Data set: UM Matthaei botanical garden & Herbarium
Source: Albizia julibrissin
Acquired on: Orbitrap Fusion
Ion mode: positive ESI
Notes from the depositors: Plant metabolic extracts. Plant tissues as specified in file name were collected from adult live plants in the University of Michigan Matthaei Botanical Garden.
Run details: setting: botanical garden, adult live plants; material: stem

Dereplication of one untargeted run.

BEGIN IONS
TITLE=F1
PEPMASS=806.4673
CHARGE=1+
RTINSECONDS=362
204.086 100 C8H14NO5+
126.055 37 C6H8NO2+
336.128 27 C13H22NO9+
168.065 12 C8H10NO3+
186.076 11 C8H12NO4+
222.097 10 C8H16NO6+
138.055 9 C7H8NO2+
84.045 5 C4H6NO+
275.172 3
627.243 2
97.028 2
END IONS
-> Ion formula C43H68NO13+; adduct and structure open.

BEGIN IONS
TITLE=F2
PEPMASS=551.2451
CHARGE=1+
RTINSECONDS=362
551.245 100 precursor
369.151 21 C16H26NaO8+ loss of C10H14O3
351.141 20 C16H24NaO7+
367.135 15 C16H24NaO8+ loss of C10H16O3
223.094 12 C10H16NaO4+
489.244 8 C25H38NaO8+ loss of CH2O3
205.083 4 C10H14NaO3+
309.129 1
337.123 1
219.001 1
155.963 1
59.902 1
END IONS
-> Likely formula C26H40O11 ([M+Na]+, ion C26H40NaO11+).

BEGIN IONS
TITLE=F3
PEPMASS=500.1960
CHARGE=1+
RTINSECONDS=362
204.086 100 C8H14NO5+
126.055 43 C6H8NO2+
222.097 15 C8H16NO6+
168.065 14 C8H10NO3+
186.076 14 C8H12NO4+
138.055 13 C7H8NO2+
75.044 7 C3H7O2+
73.029 5 C3H5O2+
115.039 5 C5H7O3+
84.045 4
97.029 3
350.144 3
129.055 3
144.065 2
57.034 2
225.075 2
336.128 2
111.044 2
61.029 1
133.050 1
END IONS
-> Ion formula C19H34NO14+; adduct and structure open. Class: Organooxygen compounds.

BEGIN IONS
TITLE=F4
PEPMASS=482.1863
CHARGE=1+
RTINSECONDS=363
204.086 100 C8H14NO5+
126.055 37 C6H8NO2+
138.055 33 C7H8NO2+
186.076 23 C8H12NO4+
168.065 23 C8H10NO3+
73.029 22
115.039 15 C5H7O3+
75.045 12
97.029 10 C5H5O2+
225.075 10
129.054 9
57.034 7
350.144 7
144.065 6 C6H10NO3+
111.044 5 C6H7O2+
113.060 4
482.186 4 precursor
133.049 4
84.045 4
85.029 4
83.050 3
147.065 3
61.029 3
69.034 2
131.070 2
149.044 2
261.096 2
243.086 1
END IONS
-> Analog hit: Glycan Le-A Trisaccharide | CC(=O)NC1C(O)OC(CO)C(OC2OC(C)C(O)C(O)C2O)C1OC1OC(CO)C(O)C(O)C1O | [M+H-H2O]+ | delta -30.0106 | -CH2O. That gives C19H32NO13+. The scaffold is a hypothesis.

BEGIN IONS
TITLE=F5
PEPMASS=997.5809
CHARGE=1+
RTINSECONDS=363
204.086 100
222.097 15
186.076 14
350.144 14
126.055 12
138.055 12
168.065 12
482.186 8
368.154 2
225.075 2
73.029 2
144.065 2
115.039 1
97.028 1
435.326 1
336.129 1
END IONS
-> No annotation.

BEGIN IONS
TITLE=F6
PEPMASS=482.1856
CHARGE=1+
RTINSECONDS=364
204.086 100 C8H14NO5+
138.055 34 C7H8NO2+
126.055 32 C6H8NO2+
168.065 30 C8H10NO3+
186.076 25 C8H12NO4+
73.029 21
75.045 15
115.039 13 C5H7O3+
225.075 11
97.029 9 C5H5O2+
111.044 9 C6H7O2+
129.054 9
144.065 7 C6H10NO3+
350.143 6
133.049 6
57.034 6
83.050 5
85.029 4
482.185 3 precursor
113.060 3
61.029 3
84.045 3
147.065 2
69.034 2
261.097 2
243.085 2
336.129 2 C13H22NO9+ loss of C6H10O4
165.054 1
END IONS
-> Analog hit: Glycan Le-A Trisaccharide | CC(=O)NC1C(O)OC(CO)C(OC2OC(C)C(O)C(O)C2O)C1OC1OC(CO)C(O)C(O)C1O | [M+H-H2O]+ | delta -30.0106 | -CH2O. Ion formula C19H32NO13+. The formula is firmer than the structure.

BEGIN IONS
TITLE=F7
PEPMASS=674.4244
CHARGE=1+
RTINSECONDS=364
204.086 100 C8H14NO5+
126.055 62 C6H8NO2+
138.055 14 C7H8NO2+
186.076 13 C8H12NO4+
168.065 12 C8H10NO3+
84.045 8 C4H6NO+
222.097 7 C8H16NO6+
435.326 6 C30H43O2+
187.148 3
144.065 3
453.335 2
203.179 2
137.132 2
191.179 2
391.334 2
201.163 2
149.132 2
135.117 1
95.086 1
185.132 1
173.132 1
109.101 1
133.102 1
217.195 1
121.101 1
123.117 1
END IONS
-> Likely formula C38H59NO9 ([M+H]+, ion C38H60NO9+).
Candidates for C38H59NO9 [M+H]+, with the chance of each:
  CC(=O)NC1C(OC2CCC3(C)C(CCC4(C)C3CC=C3C5CC(C)(C)C6CC5(C(=O)O6)C(O)CC34C)C2(C)C)OC(CO)C(O)C1O (0.48)
  something else (0.52)

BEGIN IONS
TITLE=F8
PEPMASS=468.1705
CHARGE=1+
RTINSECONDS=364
204.086 100 C8H14NO5+
126.055 48 C6H8NO2+
115.039 23 C5H7O3+
138.055 22 C7H8NO2+
73.029 18 C3H5O2+
97.029 18 C5H5O2+
168.065 17 C8H10NO3+
336.128 16 C13H22NO9+ loss of C5H8O4
186.076 14 C8H12NO4+
211.060 12 C10H11O5+
468.169 7 precursor
133.049 6 C5H9O4+
69.034 5 C4H5O+
144.065 4 C6H10NO3+
84.045 4 C4H6NO+
99.044 4
57.034 3
85.029 3
229.070 3
61.029 3
247.080 1
81.034 1
206.152 1
END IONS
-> Ion formula C18H30NO13+; adduct and structure open. Class: Organooxygen compounds. May be an in-source fragment.

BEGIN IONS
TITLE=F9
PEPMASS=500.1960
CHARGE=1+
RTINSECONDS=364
204.086 100 C8H14NO5+
126.055 37 C6H8NO2+
168.065 15 C8H10NO3+
186.076 14 C8H12NO4+
222.096 14 C8H16NO6+
138.055 14 C7H8NO2+
75.045 8 C3H7O2+
73.029 7 C3H5O2+
350.146 4 C14H24NO9+ loss of C5H10O5
83.050 4
115.039 4
84.045 4
129.054 3
336.128 3
111.044 3
225.076 3
97.029 2
133.049 2
144.066 2
85.029 2
147.065 2
243.087 1
250.084 1
305.086 1
69.034 1
159.892 1
END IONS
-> Likely formula C19H33NO14 ([M+H]+, ion C19H34NO14+). Class: Organooxygen compounds.
Candidates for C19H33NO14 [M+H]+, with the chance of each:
  alpha-Arap-(1->3)-[alpha-Fucp-(1->4)]-GlcpNAc, CC(=O)NC1C(O)OC(CO)C(OC2OC(C)C(O)C(O)C2O)C1OC1OCC(O)C(O)C1O (0.07)
  CC(=O)NC1C(O)OC(CO)C(OC2OCC(O)C(O)C2O)C1OC1OC(C)C(O)C(O)C1O (in silico) (0.03)
  something else (0.90)

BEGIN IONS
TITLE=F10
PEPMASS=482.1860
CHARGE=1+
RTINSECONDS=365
204.086 100 C8H14NO5+
138.055 36 C7H8NO2+
126.055 26 C6H8NO2+
186.076 25 C8H12NO4+
168.065 24 C8H10NO3+
73.029 18
75.045 14
129.054 13
115.039 13 C5H7O3+
225.075 13
111.044 12 C6H7O2+
133.049 8
97.029 6 C5H5O2+
83.049 6
144.065 6 C6H10NO3+
350.144 5
85.029 4
482.183 4 precursor
147.065 3
243.087 3
57.034 3
69.034 2
61.029 2
84.045 2
261.095 2
336.128 2 C13H22NO9+ loss of C6H10O4
113.060 1
101.060 1
END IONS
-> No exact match. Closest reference: Glycan Le-A Trisaccharide, CC(=O)NC1C(O)OC(CO)C(OC2OC(C)C(O)C(O)C2O)C1OC1OC(CO)C(O)C(O)C1O ([M+H-H2O]+ 512.1974), shifted by -30.0106 (-CH2O). That gives C19H32NO13+. The link is tentative.

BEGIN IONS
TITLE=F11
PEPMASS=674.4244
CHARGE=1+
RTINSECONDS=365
204.086 100 C8H14NO5+
126.055 67 C6H8NO2+
138.055 15 C7H8NO2+
186.075 14 C8H12NO4+
168.065 11 C8H10NO3+
222.096 10 C8H16NO6+
84.045 8 C4H6NO+
435.323 6
144.065 3
203.179 3
453.337 3
187.148 3
295.154 3
93.070 2
149.133 2
391.336 2
191.179 2
95.086 2
121.101 2
199.148 2
123.117 2
119.085 1
133.101 1
135.116 1
112.099 1
137.133 1
218.124 1
165.993 1
END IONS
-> Likely formula C38H59NO9 ([M+H]+, ion C38H60NO9+).
Candidates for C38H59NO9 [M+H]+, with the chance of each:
  CC(=O)NC1C(OC2CCC3(C)C(CCC4(C)C3CC=C3C5CC(C)(C)C6CC5(C(=O)O6)C(O)CC34C)C2(C)C)OC(CO)C(O)C1O (0.48)
  something else (0.52)

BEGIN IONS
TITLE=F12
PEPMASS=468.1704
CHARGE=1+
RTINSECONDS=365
204.086 100 C8H14NO5+
126.055 40 C6H8NO2+
138.055 24 C7H8NO2+
115.039 21 C5H7O3+
73.029 20 C3H5O2+
168.065 20 C8H10NO3+
97.029 18 C5H5O2+
186.076 17 C8H12NO4+
211.060 13 C10H11O5+
336.128 13 C13H22NO9+ loss of C5H8O4
468.169 6 precursor
133.049 6 C5H9O4+
229.070 5 C10H13O6+
84.045 4 C4H6NO+
57.034 4
69.034 3
61.029 3
99.044 3
85.029 3
149.044 2
144.065 2
139.038 1
98.060 1
143.034 1
103.039 1
275.712 1
351.845 1
END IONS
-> Ion formula C18H30NO13+; adduct and structure open. Class: Organooxygen compounds. May be an in-source fragment.
